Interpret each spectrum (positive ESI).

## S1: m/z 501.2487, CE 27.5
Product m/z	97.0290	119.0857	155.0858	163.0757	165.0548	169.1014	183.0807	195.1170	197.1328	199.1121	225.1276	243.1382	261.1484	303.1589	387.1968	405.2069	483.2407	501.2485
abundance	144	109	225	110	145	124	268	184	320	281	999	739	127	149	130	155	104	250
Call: Composition C28H37O8+; not identified further.
Annotated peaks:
501.2485 = precursor
483.2407 = C28H35O7+ (loss of H2O)
405.2069 = C26H29O4+ (loss of C2H8O4)
387.1968 = C26H27O3+
261.1484 = C16H21O3+
243.1382 = C16H19O2+
225.1276 = C16H17O+
199.1121 = C14H15O+
197.1328 = C15H17+
195.1170 = C15H15+
183.0807 = C13H11O+
169.1014 = C13H13+
165.0548 = C9H9O3+
163.0757 = C10H11O2+
155.0858 = C12H11+
119.0857 = C9H11+
97.0290 = C5H5O2+

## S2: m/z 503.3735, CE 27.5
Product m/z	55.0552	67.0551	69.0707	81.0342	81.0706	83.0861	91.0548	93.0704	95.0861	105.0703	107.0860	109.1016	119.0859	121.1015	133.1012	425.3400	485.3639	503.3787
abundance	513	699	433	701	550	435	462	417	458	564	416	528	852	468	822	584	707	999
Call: Not annotated.

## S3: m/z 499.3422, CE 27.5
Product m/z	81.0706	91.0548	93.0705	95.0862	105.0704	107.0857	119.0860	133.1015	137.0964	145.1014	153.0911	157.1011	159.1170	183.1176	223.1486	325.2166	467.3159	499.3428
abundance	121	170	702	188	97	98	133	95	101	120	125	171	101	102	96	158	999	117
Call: Composition C31H47O5+; not identified further.
Annotated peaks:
499.3428 = precursor
467.3159 = C30H43O4+ (loss of CH4O)
325.2166 = C22H29O2+
223.1486 = C17H19+
183.1176 = C14H15+
159.1170 = C12H15+
157.1011 = C12H13+
153.0911 = C9H13O2+
145.1014 = C11H13+
137.0964 = C9H13O+
133.1015 = C10H13+
119.0860 = C9H11+
107.0857 = C8H11+
105.0704 = C8H9+
95.0862 = C7H11+
93.0705 = C7H9+
91.0548 = C7H7+
81.0706 = C6H9+

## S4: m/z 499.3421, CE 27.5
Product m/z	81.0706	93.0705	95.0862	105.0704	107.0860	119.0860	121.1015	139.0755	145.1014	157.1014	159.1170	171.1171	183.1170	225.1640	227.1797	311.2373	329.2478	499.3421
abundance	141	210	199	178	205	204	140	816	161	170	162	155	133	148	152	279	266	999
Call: Composition C31H47O5+; not identified further.
Annotated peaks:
499.3421 = precursor
329.2478 = C22H33O2+
311.2373 = C22H31O+
227.1797 = C17H23+
225.1640 = C17H21+
183.1170 = C14H15+
171.1171 = C13H15+
159.1170 = C12H15+
157.1014 = C12H13+
145.1014 = C11H13+
139.0755 = C8H11O2+
121.1015 = C9H13+
119.0860 = C9H11+
107.0860 = C8H11+
105.0704 = C8H9+
95.0862 = C7H11+
93.0705 = C7H9+
81.0706 = C6H9+

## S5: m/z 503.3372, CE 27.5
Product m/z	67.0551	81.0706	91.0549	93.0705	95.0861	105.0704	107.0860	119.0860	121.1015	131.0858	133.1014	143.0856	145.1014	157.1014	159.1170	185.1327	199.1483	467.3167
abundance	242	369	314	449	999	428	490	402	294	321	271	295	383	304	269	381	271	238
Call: Composition C30H47O6+; not identified further.
Annotated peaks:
467.3167 = C30H43O4+ (loss of 2 H2O)
199.1483 = C15H19+
185.1327 = C14H17+
159.1170 = C12H15+
157.1014 = C12H13+
145.1014 = C11H13+
143.0856 = C11H11+
133.1014 = C10H13+
131.0858 = C10H11+
121.1015 = C9H13+
119.0860 = C9H11+
107.0860 = C8H11+
105.0704 = C8H9+
95.0861 = C7H11+
93.0705 = C7H9+
91.0549 = C7H7+
81.0706 = C6H9+
67.0551 = C5H7+

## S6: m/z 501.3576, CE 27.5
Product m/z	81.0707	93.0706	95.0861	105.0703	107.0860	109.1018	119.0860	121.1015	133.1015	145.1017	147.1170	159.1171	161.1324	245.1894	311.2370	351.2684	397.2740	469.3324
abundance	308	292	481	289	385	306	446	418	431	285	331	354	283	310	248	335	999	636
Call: Composition C31H49O5+; not identified further.
Annotated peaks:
469.3324 = C30H45O4+ (loss of CH4O)
397.2740 = C26H37O3+
351.2684 = C25H35O+
311.2370 = C22H31O+
161.1324 = C12H17+
159.1171 = C12H15+
147.1170 = C11H15+
145.1017 = C11H13+
133.1015 = C10H13+
121.1015 = C9H13+
119.0860 = C9H11+
109.1018 = C8H13+
107.0860 = C8H11+
105.0703 = C8H9+
95.0861 = C7H11+
93.0706 = C7H9+
81.0707 = C6H9+

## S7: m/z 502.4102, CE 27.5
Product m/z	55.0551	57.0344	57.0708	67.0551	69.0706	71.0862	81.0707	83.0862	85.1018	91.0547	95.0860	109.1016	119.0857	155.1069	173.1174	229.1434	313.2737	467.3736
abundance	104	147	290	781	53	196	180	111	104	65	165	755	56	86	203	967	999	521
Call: Tentative composition C28H56NO6+.
Annotated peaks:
467.3736 = C28H51O5+ (loss of H2O + NH3)
313.2737 = C19H37O3+
229.1434 = C12H21O4+
173.1174 = C9H17O3+
155.1069 = C9H15O2+
119.0857 = C9H11+
109.1016 = C8H13+
95.0860 = C7H11+
91.0547 = C7H7+
85.1018 = C6H13+
83.0862 = C6H11+
81.0707 = C6H9+
71.0862 = C5H11+
69.0706 = C5H9+
67.0551 = C5H7+
57.0708 = C4H9+
57.0344 = C3H5O+
55.0551 = C4H7+

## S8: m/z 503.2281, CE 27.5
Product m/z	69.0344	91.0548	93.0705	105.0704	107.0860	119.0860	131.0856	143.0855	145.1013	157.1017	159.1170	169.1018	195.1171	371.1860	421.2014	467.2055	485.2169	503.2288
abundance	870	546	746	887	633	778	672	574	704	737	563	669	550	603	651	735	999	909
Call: Composition C27H35O9+; not identified further.
Annotated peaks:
503.2288 = precursor
485.2169 = C27H33O8+ (loss of H2O)
421.2014 = C26H29O5+ (loss of CH6O4)
371.1860 = C22H27O5+
195.1171 = C15H15+
169.1018 = C13H13+
159.1170 = C12H15+
157.1017 = C12H13+
145.1013 = C11H13+
143.0855 = C11H11+
131.0856 = C10H11+
119.0860 = C9H11+
107.0860 = C8H11+
105.0704 = C8H9+
93.0705 = C7H9+
91.0548 = C7H7+
69.0344 = C4H5O+

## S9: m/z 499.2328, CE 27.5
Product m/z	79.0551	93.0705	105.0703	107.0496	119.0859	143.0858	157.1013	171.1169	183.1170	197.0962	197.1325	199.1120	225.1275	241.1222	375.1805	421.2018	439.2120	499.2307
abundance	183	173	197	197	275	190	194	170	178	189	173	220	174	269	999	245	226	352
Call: Tentative composition C28H35O8+.
Annotated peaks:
499.2307 = precursor
439.2120 = C26H31O6+ (loss of C2H4O2)
421.2018 = C26H29O5+ (loss of C2H6O3)
375.1805 = C21H27O6+
241.1222 = C16H17O2+
225.1275 = C16H17O+
199.1120 = C14H15O+
197.1325 = C15H17+
197.0962 = C14H13O+
183.1170 = C14H15+
171.1169 = C13H15+
157.1013 = C12H13+
143.0858 = C11H11+
119.0859 = C9H11+
107.0496 = C7H7O+
105.0703 = C8H9+
93.0705 = C7H9+
79.0551 = C6H7+

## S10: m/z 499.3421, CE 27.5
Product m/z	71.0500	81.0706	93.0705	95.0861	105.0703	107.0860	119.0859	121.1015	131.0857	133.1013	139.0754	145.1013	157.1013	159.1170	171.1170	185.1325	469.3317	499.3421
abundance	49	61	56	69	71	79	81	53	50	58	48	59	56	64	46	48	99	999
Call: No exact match. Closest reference: Alisol F 24-acetate, CC(=O)OC(C1CC(C)C2=C3CC(O)C4C5(C)CCC(=O)C(C)(C)C5CCC4(C)C3(C)CC2O1)C(C)(C)O ([M+H-H2O]+ 513.3575), shifted by -14.0157 (-CH2). (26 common, 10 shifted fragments) Ion formula C31H47O5+. The formula is firmer than the structure.
Annotated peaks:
499.3421 = precursor
185.1325 = C14H17+
171.1170 = C13H15+
159.1170 = C12H15+
157.1013 = C12H13+
145.1013 = C11H13+
133.1013 = C10H13+
131.0857 = C10H11+
121.1015 = C9H13+
119.0859 = C9H11+
107.0860 = C8H11+
105.0703 = C8H9+
95.0861 = C7H11+
93.0705 = C7H9+
81.0706 = C6H9+

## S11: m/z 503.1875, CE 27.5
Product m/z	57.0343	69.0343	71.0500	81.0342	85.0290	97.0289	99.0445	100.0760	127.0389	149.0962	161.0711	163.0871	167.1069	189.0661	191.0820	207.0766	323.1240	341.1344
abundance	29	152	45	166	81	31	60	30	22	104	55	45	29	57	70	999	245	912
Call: Ion C21H31N2O12+, likely [M+H]+ of C21H30N2O12; structure open.
Annotated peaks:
341.1344 = C15H21N2O7+
323.1240 = C15H19N2O6+
207.0766 = C10H11N2O3+
191.0820 = C10H11N2O2+
189.0661 = C10H9N2O2+
163.0871 = C9H11N2O+
161.0711 = C9H9N2O+
149.0962 = C10H13O+
99.0445 = C5H7O2+
85.0290 = C4H5O2+
81.0342 = C5H5O+
71.0500 = C4H7O+
69.0343 = C4H5O+

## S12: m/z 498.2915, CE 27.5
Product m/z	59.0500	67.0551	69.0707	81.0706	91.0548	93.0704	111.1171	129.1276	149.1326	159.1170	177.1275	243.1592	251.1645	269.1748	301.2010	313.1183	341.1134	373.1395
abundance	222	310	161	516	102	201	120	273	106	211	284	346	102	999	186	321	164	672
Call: Ion C22H44NO11+, likely [M+NH4]+ of C22H40O11; structure open.
Annotated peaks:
301.2010 = C16H29O5+
269.1748 = C15H25O4+
251.1645 = C15H23O3+
243.1592 = C13H23O4+
177.1275 = C12H17O+
159.1170 = C12H15+
149.1326 = C11H17+
129.1276 = C8H17O+
111.1171 = C8H15+
93.0704 = C7H9+
91.0548 = C7H7+
81.0706 = C6H9+
69.0707 = C5H9+
67.0551 = C5H7+
59.0500 = C3H7O+

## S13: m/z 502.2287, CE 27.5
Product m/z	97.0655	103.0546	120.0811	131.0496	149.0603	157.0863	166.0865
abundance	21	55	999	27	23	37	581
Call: Precursor ion composition C23H36NO11+; no structure assigned.
Annotated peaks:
166.0865 = C9H12NO2+
103.0546 = C8H7+

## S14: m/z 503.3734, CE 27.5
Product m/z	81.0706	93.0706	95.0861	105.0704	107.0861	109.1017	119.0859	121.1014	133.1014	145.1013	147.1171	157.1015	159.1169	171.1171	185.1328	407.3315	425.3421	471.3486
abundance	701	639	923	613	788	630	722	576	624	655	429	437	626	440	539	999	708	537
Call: Composition C31H51O5+; not identified further.
Annotated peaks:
471.3486 = C30H47O4+ (loss of CH4O)
425.3421 = C29H45O2+ (loss of C2H6O3)
407.3315 = C29H43O+ (loss of C2H8O4)
185.1328 = C14H17+
171.1171 = C13H15+
159.1169 = C12H15+
157.1015 = C12H13+
147.1171 = C11H15+
145.1013 = C11H13+
133.1014 = C10H13+
121.1014 = C9H13+
119.0859 = C9H11+
109.1017 = C8H13+
107.0861 = C8H11+
105.0704 = C8H9+
95.0861 = C7H11+
93.0706 = C7H9+
81.0706 = C6H9+

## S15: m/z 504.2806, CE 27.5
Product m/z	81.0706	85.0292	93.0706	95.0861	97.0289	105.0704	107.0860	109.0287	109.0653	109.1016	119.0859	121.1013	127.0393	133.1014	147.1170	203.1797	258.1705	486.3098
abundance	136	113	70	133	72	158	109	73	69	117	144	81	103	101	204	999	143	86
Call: Ion C24H42NO10+, likely [M+NH4]+ of C24H38O10; structure open.
Annotated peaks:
258.1705 = C13H24NO4+
203.1797 = C15H23+
147.1170 = C11H15+
133.1014 = C10H13+
127.0393 = C6H7O3+
121.1013 = C9H13+
119.0859 = C9H11+
109.1016 = C8H13+
109.0653 = C7H9O+
109.0287 = C6H5O2+
107.0860 = C8H11+
105.0704 = C8H9+
97.0289 = C5H5O2+
95.0861 = C7H11+
93.0706 = C7H9+
85.0292 = C4H5O2+
81.0706 = C6H9+

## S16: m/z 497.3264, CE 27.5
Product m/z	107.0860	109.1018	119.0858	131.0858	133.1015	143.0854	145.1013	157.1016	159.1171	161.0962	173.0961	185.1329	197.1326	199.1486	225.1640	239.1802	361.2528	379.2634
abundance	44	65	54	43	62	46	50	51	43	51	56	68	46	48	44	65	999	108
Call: Tentative composition C31H45O5+.
Annotated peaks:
379.2634 = C26H35O2+
361.2528 = C26H33O+
239.1802 = C18H23+
225.1640 = C17H21+
199.1486 = C15H19+
197.1326 = C15H17+
185.1329 = C14H17+
173.0961 = C12H13O+
161.0962 = C11H13O+
159.1171 = C12H15+
157.1016 = C12H13+
145.1013 = C11H13+
143.0854 = C11H11+
133.1015 = C10H13+
131.0858 = C10H11+
119.0858 = C9H11+
109.1018 = C8H13+
107.0860 = C8H11+

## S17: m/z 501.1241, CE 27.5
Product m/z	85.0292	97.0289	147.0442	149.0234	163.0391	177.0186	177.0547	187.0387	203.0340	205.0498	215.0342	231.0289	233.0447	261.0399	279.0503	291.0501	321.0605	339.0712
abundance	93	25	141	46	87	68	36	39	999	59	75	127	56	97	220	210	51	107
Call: Composition C21H25O14+; not identified further.
Annotated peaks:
339.0712 = C15H15O9+
321.0605 = C15H13O8+
291.0501 = C14H11O7+
279.0503 = C13H11O7+
261.0399 = C13H9O6+
233.0447 = C12H9O5+
231.0289 = C12H7O5+
215.0342 = C12H7O4+
205.0498 = C11H9O4+
203.0340 = C11H7O4+
177.0186 = C9H5O4+
163.0391 = C9H7O3+
149.0234 = C8H5O3+
147.0442 = C9H7O2+
85.0292 = C4H5O2+

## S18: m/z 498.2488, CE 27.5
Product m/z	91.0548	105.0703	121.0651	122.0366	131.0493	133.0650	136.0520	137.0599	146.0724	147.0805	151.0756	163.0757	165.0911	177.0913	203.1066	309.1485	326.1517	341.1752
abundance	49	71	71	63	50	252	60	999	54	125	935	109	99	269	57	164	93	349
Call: Tentative composition C28H36NO7+.
Annotated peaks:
341.1752 = C21H25O4+
309.1485 = C20H21O3+
203.1066 = C13H15O2+
177.0913 = C11H13O2+
165.0911 = C10H13O2+
163.0757 = C10H11O2+
151.0756 = C9H11O2+
147.0805 = C10H11O+
137.0599 = C8H9O2+
133.0650 = C9H9O+
131.0493 = C9H7O+
121.0651 = C8H9O+
105.0703 = C8H9+
91.0548 = C7H7+

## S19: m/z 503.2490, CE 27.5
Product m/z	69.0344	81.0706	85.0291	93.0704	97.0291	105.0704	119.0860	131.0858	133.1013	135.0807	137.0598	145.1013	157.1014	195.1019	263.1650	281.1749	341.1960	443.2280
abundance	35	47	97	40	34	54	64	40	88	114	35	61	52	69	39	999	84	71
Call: Ion C24H39O11+, likely [M+H]+ of C24H38O11; structure open.
Annotated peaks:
443.2280 = C22H35O9+ (loss of C2H4O2)
341.1960 = C18H29O6+
281.1749 = C16H25O4+
195.1019 = C11H15O3+
157.1014 = C12H13+
145.1013 = C11H13+
135.0807 = C9H11O+
133.1013 = C10H13+
131.0858 = C10H11+
119.0860 = C9H11+
105.0704 = C8H9+
93.0704 = C7H9+
85.0291 = C4H5O2+
81.0706 = C6H9+

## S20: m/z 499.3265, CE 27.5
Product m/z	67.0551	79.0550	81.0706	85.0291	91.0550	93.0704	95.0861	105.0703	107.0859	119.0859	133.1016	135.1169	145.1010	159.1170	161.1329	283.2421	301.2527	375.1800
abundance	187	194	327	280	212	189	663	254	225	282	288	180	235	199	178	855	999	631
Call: Ion C27H47O8+, likely [M+H]+ of C27H46O8; structure open.
Annotated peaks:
301.2527 = C21H33O+
161.1329 = C12H17+
159.1170 = C12H15+
145.1010 = C11H13+
135.1169 = C10H15+
133.1016 = C10H13+
119.0859 = C9H11+
107.0859 = C8H11+
105.0703 = C8H9+
95.0861 = C7H11+
93.0704 = C7H9+
91.0550 = C7H7+
85.0291 = C4H5O2+
81.0706 = C6H9+
79.0550 = C6H7+
67.0551 = C5H7+

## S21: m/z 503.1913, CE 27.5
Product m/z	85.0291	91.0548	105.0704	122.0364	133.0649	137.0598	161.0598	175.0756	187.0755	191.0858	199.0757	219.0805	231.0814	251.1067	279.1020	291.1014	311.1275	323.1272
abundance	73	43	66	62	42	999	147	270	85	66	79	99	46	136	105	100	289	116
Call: C26H32O11, seen as [M+H-H2O]+. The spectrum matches Dehydrodiconiferyl alcohol 4-O-beta-D-glucopyranoside, COc1cc(C2Oc3c(OC)cc(C=CCO)cc3C2CO)ccc1OC1OC(CO)C(O)C(O)C1O (MSI level 2). No standard was run, so an isomer is possible.
Annotated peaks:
291.1014 = C19H15O3+
279.1020 = C18H15O3+
251.1067 = C17H15O2+
231.0814 = C17H11O+
219.0805 = C16H11O+
199.0757 = C13H11O2+
191.0858 = C15H11+
187.0755 = C12H11O2+
175.0756 = C11H11O2+
161.0598 = C10H9O2+
137.0598 = C8H9O2+
133.0649 = C9H9O+
105.0704 = C8H9+
85.0291 = C4H5O2+

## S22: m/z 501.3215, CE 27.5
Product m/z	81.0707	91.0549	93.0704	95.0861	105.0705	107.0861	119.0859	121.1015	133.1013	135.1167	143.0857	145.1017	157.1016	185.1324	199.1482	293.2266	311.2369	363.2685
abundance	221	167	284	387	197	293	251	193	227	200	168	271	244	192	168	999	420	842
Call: Composition C30H45O6+; not identified further.
Annotated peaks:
363.2685 = C26H35O+
311.2369 = C22H31O+
293.2266 = C22H29+
199.1482 = C15H19+
185.1324 = C14H17+
157.1016 = C12H13+
145.1017 = C11H13+
143.0857 = C11H11+
135.1167 = C10H15+
133.1013 = C10H13+
121.1015 = C9H13+
119.0859 = C9H11+
107.0861 = C8H11+
105.0705 = C8H9+
95.0861 = C7H11+
93.0704 = C7H9+
91.0549 = C7H7+
81.0707 = C6H9+

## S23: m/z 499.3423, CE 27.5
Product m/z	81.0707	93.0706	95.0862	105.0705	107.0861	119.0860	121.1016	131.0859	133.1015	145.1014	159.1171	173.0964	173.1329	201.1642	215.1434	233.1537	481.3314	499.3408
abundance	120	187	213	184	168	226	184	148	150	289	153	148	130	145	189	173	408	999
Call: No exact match. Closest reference: Asiatic Acid, CC1CCC2(C(=O)O)CCC3(C)C(=CCC4C5(C)CC(O)C(O)C(C)(CO)C5CCC43C)C2C1C ([M+H-H2O]+ 471.3469), shifted by +27.9949 (+CO). 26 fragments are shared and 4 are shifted. That gives C31H47O5+. The link is tentative.
Annotated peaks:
499.3408 = precursor
481.3314 = C31H45O4+ (loss of H2O)
233.1537 = C15H21O2+
215.1434 = C15H19O+
201.1642 = C15H21+
173.1329 = C13H17+
173.0964 = C12H13O+
159.1171 = C12H15+
145.1014 = C11H13+
133.1015 = C10H13+
131.0859 = C10H11+
121.1016 = C9H13+
119.0860 = C9H11+
107.0861 = C8H11+
105.0705 = C8H9+
95.0862 = C7H11+
93.0706 = C7H9+
81.0707 = C6H9+

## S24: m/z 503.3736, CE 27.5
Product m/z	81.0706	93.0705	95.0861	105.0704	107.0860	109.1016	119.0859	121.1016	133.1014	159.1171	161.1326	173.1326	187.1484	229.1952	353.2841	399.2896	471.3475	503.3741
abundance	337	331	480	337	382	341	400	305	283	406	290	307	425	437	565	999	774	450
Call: Composition C31H51O5+; not identified further.
Annotated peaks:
503.3741 = precursor
471.3475 = C30H47O4+ (loss of CH4O)
399.2896 = C26H39O3+
353.2841 = C25H37O+
229.1952 = C17H25+
187.1484 = C14H19+
173.1326 = C13H17+
161.1326 = C12H17+
159.1171 = C12H15+
133.1014 = C10H13+
121.1016 = C9H13+
119.0859 = C9H11+
109.1016 = C8H13+
107.0860 = C8H11+
105.0704 = C8H9+
95.0861 = C7H11+
93.0705 = C7H9+
81.0706 = C6H9+

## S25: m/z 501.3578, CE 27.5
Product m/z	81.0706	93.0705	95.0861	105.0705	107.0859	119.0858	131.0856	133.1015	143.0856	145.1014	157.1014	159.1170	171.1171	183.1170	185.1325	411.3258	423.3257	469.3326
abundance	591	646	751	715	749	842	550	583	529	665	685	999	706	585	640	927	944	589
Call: Composition C31H49O5+; not identified further.
Annotated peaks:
469.3326 = C30H45O4+ (loss of CH4O)
423.3257 = C29H43O2+ (loss of C2H6O3)
411.3258 = C28H43O2+ (loss of C3H6O3)
185.1325 = C14H17+
183.1170 = C14H15+
171.1171 = C13H15+
159.1170 = C12H15+
157.1014 = C12H13+
145.1014 = C11H13+
143.0856 = C11H11+
133.1015 = C10H13+
131.0856 = C10H11+
119.0858 = C9H11+
107.0859 = C8H11+
105.0705 = C8H9+
95.0861 = C7H11+
93.0705 = C7H9+
81.0706 = C6H9+

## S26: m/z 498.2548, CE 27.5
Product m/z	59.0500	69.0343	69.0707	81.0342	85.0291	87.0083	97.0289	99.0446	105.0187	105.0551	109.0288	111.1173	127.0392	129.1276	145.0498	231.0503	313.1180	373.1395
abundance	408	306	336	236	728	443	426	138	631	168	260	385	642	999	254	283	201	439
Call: Ion C21H40NO12+, likely [M+NH4]+ of C21H36O12; structure open.
Annotated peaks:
231.0503 = C9H11O7+
145.0498 = C6H9O4+
129.1276 = C8H17O+
127.0392 = C6H7O3+
111.1173 = C8H15+
109.0288 = C6H5O2+
105.0551 = C4H9O3+
105.0187 = C3H5O4+
99.0446 = C5H7O2+
97.0289 = C5H5O2+
87.0083 = C3H3O3+
85.0291 = C4H5O2+
81.0342 = C5H5O+
69.0707 = C5H9+
69.0343 = C4H5O+
59.0500 = C3H7O+

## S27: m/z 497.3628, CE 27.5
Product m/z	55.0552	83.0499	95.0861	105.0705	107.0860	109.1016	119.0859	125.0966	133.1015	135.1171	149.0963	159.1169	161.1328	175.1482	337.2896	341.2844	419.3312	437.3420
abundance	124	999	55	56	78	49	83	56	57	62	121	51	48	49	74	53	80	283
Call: Composition C32H49O4+; not identified further.
Annotated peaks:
437.3420 = C30H45O2+ (loss of C2H4O2)
419.3312 = C30H43O+ (loss of C2H6O3)
341.2844 = C24H37O+
337.2896 = C25H37+
175.1482 = C13H19+
161.1328 = C12H17+
159.1169 = C12H15+
149.0963 = C10H13O+
135.1171 = C10H15+
133.1015 = C10H13+
125.0966 = C8H13O+
119.0859 = C9H11+
109.1016 = C8H13+
107.0860 = C8H11+
105.0705 = C8H9+
95.0861 = C7H11+
83.0499 = C5H7O+
55.0552 = C4H7+

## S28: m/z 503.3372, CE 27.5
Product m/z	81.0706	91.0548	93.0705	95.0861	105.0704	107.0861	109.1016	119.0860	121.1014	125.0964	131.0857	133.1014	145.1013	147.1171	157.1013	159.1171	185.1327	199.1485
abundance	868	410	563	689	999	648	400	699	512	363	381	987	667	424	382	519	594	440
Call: Ion C30H47O6+, likely [M+H]+ of C30H46O6; structure open.
Annotated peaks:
199.1485 = C15H19+
185.1327 = C14H17+
159.1171 = C12H15+
157.1013 = C12H13+
147.1171 = C11H15+
145.1013 = C11H13+
133.1014 = C10H13+
131.0857 = C10H11+
125.0964 = C8H13O+
121.1014 = C9H13+
119.0860 = C9H11+
109.1016 = C8H13+
107.0861 = C8H11+
105.0704 = C8H9+
95.0861 = C7H11+
93.0705 = C7H9+
91.0548 = C7H7+
81.0706 = C6H9+

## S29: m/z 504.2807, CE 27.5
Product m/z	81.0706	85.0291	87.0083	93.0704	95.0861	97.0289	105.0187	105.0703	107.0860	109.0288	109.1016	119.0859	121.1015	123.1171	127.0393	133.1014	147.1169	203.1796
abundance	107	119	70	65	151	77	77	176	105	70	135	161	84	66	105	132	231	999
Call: Ion C24H42NO10+, likely [M+NH4]+ of C24H38O10; structure open. Likely class: Prenol lipids.
Annotated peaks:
203.1796 = C15H23+
147.1169 = C11H15+
133.1014 = C10H13+
127.0393 = C6H7O3+
123.1171 = C9H15+
121.1015 = C9H13+
119.0859 = C9H11+
109.1016 = C8H13+
109.0288 = C6H5O2+
107.0860 = C8H11+
105.0703 = C8H9+
105.0187 = C3H5O4+
97.0289 = C5H5O2+
95.0861 = C7H11+
93.0704 = C7H9+
87.0083 = C3H3O3+
85.0291 = C4H5O2+
81.0706 = C6H9+

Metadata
Study organism: Melia azedarach
Acquired on: Q Exactive
Project: Reference metabolome of Melia azedarach, several tissues, redundant spectra removed
